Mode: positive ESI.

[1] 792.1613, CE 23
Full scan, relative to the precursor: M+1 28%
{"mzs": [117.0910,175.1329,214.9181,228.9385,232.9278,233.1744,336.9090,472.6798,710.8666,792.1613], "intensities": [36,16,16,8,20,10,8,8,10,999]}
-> No annotation. RT = 172 s

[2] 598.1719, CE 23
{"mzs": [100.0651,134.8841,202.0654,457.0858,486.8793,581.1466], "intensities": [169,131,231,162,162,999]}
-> Best formula C37H25N3O4 as [M+Na]+; not identified further. RT = 144 s.
Fragment ions: 202.0654: C15H8N+; 581.1466: C37H22N2NaO4+ (loss of NH3)

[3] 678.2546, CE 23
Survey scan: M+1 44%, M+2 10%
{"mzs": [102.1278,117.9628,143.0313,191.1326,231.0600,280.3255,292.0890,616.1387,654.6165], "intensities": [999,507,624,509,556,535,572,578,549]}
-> No confident match or formula. RT = 161 s

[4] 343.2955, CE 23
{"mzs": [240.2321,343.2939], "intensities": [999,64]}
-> The ion is C19H39N2O3+. RT = 126 s.
Fragment ions: 240.2321: C15H30NO+; 343.2939: C19H39N2O3+ (precursor)

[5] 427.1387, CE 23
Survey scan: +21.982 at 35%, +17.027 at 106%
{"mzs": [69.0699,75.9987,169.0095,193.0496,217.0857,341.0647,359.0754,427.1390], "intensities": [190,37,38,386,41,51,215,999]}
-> Tentative composition C23H23O8+. RT = 154 s.
Fragment ions: 69.0699: C5H9+; 193.0496: C10H9O4+; 217.0857: C13H13O3+; 341.0647: C18H13O7+ (loss of C5H10O); 359.0754: C18H15O8+ (loss of C5H8); 427.1390: C23H23O8+ (precursor)

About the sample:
Source: Homo sapiens
MS platform: Thermo Orbitrap Exploris 240
Study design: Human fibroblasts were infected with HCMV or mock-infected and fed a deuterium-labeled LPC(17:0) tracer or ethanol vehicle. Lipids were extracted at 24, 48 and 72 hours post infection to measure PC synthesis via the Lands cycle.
Sample: treatment: mock infection; time: 24 hours post infection; material: cultured fibroblast cells; strain: HFF-hTERT fibroblasts; sample source: Primary human fibroblast cells (HFF)
Title: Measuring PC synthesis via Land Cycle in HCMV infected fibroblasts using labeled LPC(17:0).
